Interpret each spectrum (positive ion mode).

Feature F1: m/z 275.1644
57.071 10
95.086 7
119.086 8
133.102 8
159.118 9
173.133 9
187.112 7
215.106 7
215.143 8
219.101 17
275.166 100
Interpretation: Ion formula C17H23O3+; adduct and structure open. Estimated probability 0.97. Retention 549 s.
Peak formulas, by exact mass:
- m/z 275.166 precursor
- m/z 219.101 C13H15O3+ (loss of C4H8)
- m/z 215.143 C15H19O+ (loss of C2H4O2)
- m/z 187.112 C13H15O+ (loss of C4H8O2)
- m/z 173.133 C13H17+ (loss of C4H6O3)
- m/z 159.118 C12H15+ (loss of C5H8O3)
- m/z 133.102 C10H13+ (loss of C7H10O3)
- m/z 119.086 C9H11+ (loss of C8H12O3)
- m/z 95.086 C7H11+ (loss of C10H12O3)
- m/z 57.071 C4H9+

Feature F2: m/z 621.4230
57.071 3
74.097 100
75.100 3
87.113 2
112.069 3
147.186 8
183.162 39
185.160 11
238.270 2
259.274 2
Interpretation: Unknown. Retention 555 s.

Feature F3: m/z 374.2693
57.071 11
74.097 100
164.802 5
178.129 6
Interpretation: Ion formula C23H36NO3+; adduct and structure open. Estimated probability 0.99. Retention 556 s.
Peak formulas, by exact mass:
- m/z 74.097 C4H12N+
- m/z 57.071 C4H9+
Candidates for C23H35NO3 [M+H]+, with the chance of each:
- 0.04 CC(C)CNC(=O)C1CC2C3CCC4OC(=O)C=CC4(C)C3CCC2(C)C1
- 0.04 CC(C)CNC(=O)C1CCC2C3CCC4OC(=O)C=CC4(C)C3CCC12C
- 0.04 CC(C)CNC(=O)CCCCCCCCCC=Cc1ccc2c(c1)OCO2 (in silico)
- 0.88 none of these

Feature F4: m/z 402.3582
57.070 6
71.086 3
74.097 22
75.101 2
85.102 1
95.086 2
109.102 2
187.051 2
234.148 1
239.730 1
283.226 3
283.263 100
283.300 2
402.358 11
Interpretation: Ion formula C23H48NO4+; adduct and structure open. Estimated probability 0.99. Retention 561 s.
Peak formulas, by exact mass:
- m/z 402.358 precursor
- m/z 283.263 C18H35O2+ (loss of C5H13NO2)
- m/z 74.097 C4H12N+
- m/z 57.070 C4H9+
Candidates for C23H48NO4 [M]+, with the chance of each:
- 0.37 2-hexadecanoyloxyethyl-bis(2-hydroxyethyl)-methylazanium, CCCCCCCCCCCCCCCC(=O)OCC[N+](C)(CCO)CCO
- 0.63 none of these

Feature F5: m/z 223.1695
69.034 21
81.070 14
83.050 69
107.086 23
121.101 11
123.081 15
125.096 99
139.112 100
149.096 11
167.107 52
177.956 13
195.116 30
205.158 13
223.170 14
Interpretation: Ion formula C14H23O2+; adduct and structure open. Estimated probability 1.00. Retention 562 s.
Peak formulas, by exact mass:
- m/z 223.170 precursor
- m/z 205.158 C14H21O+ (loss of H2O)
- m/z 167.107 C10H15O2+ (loss of C4H8)
- m/z 149.096 C10H13O+ (loss of C4H10O)
- m/z 139.112 C9H15O+ (loss of C5H8O)
- m/z 125.096 C8H13O+ (loss of C6H10O)
- m/z 123.081 C8H11O+ (loss of C6H12O)
- m/z 121.101 C9H13+ (loss of C5H10O2)
- m/z 107.086 C8H11+ (loss of C6H12O2)
- m/z 83.050 C5H7O+ (loss of C9H16O)
- m/z 81.070 C6H9+ (loss of C8H14O2)
- m/z 69.034 C4H5O+ (loss of C10H18O)

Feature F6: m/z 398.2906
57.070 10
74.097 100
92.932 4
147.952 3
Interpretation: Ion formula C22H40NO5+; adduct and structure open. Estimated probability 0.96. Retention 584 s.
Peak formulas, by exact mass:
- m/z 74.097 C4H12N+
- m/z 57.070 C4H9+

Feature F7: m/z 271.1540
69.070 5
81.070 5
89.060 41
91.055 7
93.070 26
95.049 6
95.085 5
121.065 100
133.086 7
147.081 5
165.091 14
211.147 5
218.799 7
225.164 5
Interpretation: Ion formula C14H23O5+; adduct and structure open. Possibly formed in the source. Estimated probability 1.00. Retention 604 s.
Peak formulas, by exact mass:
- m/z 165.091 C10H13O2+ (loss of C4H10O3)
- m/z 147.081 C10H11O+ (loss of C4H12O4)
- m/z 133.086 C6H13O3+ (loss of C8H10O2)
- m/z 121.065 C8H9O+ (loss of C6H14O4)
- m/z 95.085 C7H11+ (loss of C7H12O5)
- m/z 95.049 C6H7O+ (loss of C8H16O4)
- m/z 93.070 C7H9+ (loss of C7H14O5)
- m/z 91.055 C7H7+ (loss of C7H16O5)
- m/z 89.060 C4H9O2+ (loss of C10H14O3)
- m/z 81.070 C6H9+ (loss of C8H14O5)
- m/z 69.070 C5H9+

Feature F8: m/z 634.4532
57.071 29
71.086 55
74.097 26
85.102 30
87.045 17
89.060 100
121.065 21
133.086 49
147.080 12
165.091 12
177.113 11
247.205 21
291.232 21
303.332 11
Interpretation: Ion formula C33H64NO10+; adduct and structure open. Estimated probability 1.00. Retention 616 s.
Peak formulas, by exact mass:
- m/z 291.232 C19H31O2+
- m/z 177.113 C8H17O4+
- m/z 165.091 C10H13O2+
- m/z 147.080 C10H11O+
- m/z 133.086 C6H13O3+
- m/z 121.065 C8H9O+
- m/z 89.060 C4H9O2+
- m/z 87.045 C4H7O2+
- m/z 85.102 C6H13+
- m/z 71.086 C5H11+
- m/z 57.071 C4H9+

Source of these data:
Source given for the study: environmental samples
Mass spectrometer: Q Exactive HF
Preparation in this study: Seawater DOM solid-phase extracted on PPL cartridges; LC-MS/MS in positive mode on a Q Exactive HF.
Sample metadata: extract: PPL solid-phase extraction; setting: incubation experiment E2; method: LC-MS/MS positive mode, Q Exactive HF; material: seawater dissolved organic matter
Data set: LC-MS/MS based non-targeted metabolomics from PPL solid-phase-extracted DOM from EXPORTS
